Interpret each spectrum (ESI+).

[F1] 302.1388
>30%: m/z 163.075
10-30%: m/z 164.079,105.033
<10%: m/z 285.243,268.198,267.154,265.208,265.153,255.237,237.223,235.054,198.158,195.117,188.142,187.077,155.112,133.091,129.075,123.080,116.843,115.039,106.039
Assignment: Ion formula C17H20NO4+; adduct and structure open. RT 5.9 min.
Fragment ions: m/z 105.033 C7H5O+ | m/z 115.039 C5H7O3+ | m/z 123.080 C8H11O+ | m/z 163.075 C10H11O2+ | m/z 195.117 C15H15+

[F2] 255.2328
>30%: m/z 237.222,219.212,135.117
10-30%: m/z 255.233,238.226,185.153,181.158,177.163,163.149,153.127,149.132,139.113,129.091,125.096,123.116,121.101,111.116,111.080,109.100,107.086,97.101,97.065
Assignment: Ion formula C16H31O2+; adduct and structure open. RT 7.3 min.
Fragment ions: m/z 97.065 C6H9O+ | m/z 97.101 C7H13+ | m/z 107.086 C8H11+ | m/z 109.100 C8H13+ | m/z 111.080 C7H11O+ | m/z 111.116 C8H15+ | m/z 121.101 C9H13+ | m/z 123.116 C9H15+ | m/z 125.096 C8H13O+ | m/z 129.091 C7H13O2+ | m/z 135.117 C10H15+ | m/z 139.113 C9H15O+ | m/z 153.127 C10H17O+ | m/z 177.163 C13H21+ | m/z 181.158 C12H21O+ | m/z 185.153 C11H21O2+ | m/z 219.212 C16H27+ | m/z 237.222 C16H29O+ | m/z 255.233 C16H31O2+ (precursor)

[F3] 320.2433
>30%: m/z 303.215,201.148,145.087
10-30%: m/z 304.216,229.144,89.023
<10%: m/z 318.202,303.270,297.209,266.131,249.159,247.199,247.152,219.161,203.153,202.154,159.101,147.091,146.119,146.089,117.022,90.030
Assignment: Ion C16H34NO5+, likely [M+NH4]+ of C16H30O5; structure open. RT 6.8 min.
Fragment ions: m/z 89.023 C3H5O3+ | m/z 145.087 C7H13O3+ | m/z 201.148 C11H21O3+ | m/z 303.215 C16H31O5+

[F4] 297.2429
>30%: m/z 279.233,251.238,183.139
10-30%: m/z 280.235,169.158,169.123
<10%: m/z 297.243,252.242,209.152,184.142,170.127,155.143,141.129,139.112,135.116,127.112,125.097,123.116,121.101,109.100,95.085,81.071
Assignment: Ion formula C18H33O3+; adduct and structure open. RT 6.4 min.
Fragment ions: m/z 81.071 C6H9+ | m/z 95.085 C7H11+ | m/z 109.100 C8H13+ | m/z 121.101 C9H13+ | m/z 123.116 C9H15+ | m/z 135.116 C10H15+ | m/z 139.112 C9H15O+ | m/z 169.123 C10H17O2+ | m/z 169.158 C11H21O+ | m/z 183.139 C11H19O2+ | m/z 251.238 C17H31O+ | m/z 279.233 C18H31O2+ | m/z 297.243 C18H33O3+ (precursor)

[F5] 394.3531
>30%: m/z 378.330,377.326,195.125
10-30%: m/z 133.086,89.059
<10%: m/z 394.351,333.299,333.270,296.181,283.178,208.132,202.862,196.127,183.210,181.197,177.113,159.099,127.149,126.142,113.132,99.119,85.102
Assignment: Ion C21H48NO5+, likely [M+NH4]+ of C21H44O5; structure open. Likely class: Organooxygen compounds. RT 6.7 min.
Fragment ions: m/z 113.132 C8H17+ | m/z 127.149 C9H19+ | m/z 377.326 C21H45O5+ | m/z 394.351 C21H48NO5+ (precursor)
Structure candidates for C21H44O5 [M+NH4]+, most likely first: 24% 2-[2-[2-(2-tridecoxyethoxy)ethoxy]ethoxy]ethanol, CCCCCCCCCCCCCOCCOCCOCCOCCO | 10% 2-[2-[2-[2-(11-methyldodecoxy)ethoxy]ethoxy]ethoxy]ethanol, CC(C)CCCCCCCCCCOCCOCCOCCOCCO | 3% CCCCCCCCCC(C)CCOCCOCCOCCOCCO (in silico) | 63% other

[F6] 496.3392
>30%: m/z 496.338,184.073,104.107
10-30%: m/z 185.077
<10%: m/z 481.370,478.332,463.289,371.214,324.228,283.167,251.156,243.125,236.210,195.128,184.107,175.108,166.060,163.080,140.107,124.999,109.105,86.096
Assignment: Fragments are those of a lysophosphatidylcholine. Mass fits LPC 16:0, C24H50NO7P, as [M+H]+. RT 6.1 min.
Fragment ions: m/z 86.096 C5H12N+ | m/z 104.107 C5H14NO+ | m/z 140.107 C8H14NO+ | m/z 184.073 C5H15NO4P+ | m/z 283.167 C12H28O5P+ | m/z 324.228 C15H35NO4P+ | m/z 478.332 C24H49NO6P+ | m/z 496.338 C24H51NO7P+ (precursor)

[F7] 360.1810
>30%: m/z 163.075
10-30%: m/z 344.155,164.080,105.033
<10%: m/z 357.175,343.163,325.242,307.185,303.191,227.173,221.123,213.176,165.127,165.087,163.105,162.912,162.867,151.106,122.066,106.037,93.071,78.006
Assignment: Ion formula C20H26NO5+; adduct and structure open. RT 8.2 min.
Fragment ions: m/z 93.071 C7H9+ | m/z 105.033 C7H5O+ | m/z 163.075 C10H11O2+ | m/z 165.127 C11H17O+

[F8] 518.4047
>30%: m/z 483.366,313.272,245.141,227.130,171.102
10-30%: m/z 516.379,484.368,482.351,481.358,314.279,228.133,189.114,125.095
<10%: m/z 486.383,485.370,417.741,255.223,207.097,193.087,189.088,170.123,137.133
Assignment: Ion formula C28H56NO7+; adduct and structure open. Likely class: Glycerolipids. RT 7.9 min.
Fragment ions: m/z 137.133 C10H17+ | m/z 171.102 C9H15O3+ | m/z 189.114 C12H15NO+• | m/z 193.087 C11H13O3+ | m/z 227.130 C15H17NO+• | m/z 245.141 C15H19NO2+• | m/z 313.272 C19H37O3+ | m/z 483.366 C28H51O6+

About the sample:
Source: Homo sapiens
Acquired on: maXis
Preparation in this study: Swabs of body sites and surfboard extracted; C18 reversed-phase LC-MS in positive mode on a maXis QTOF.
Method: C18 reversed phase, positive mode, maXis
Material: skin swab: Head
Data set: Surferbiome Ireland
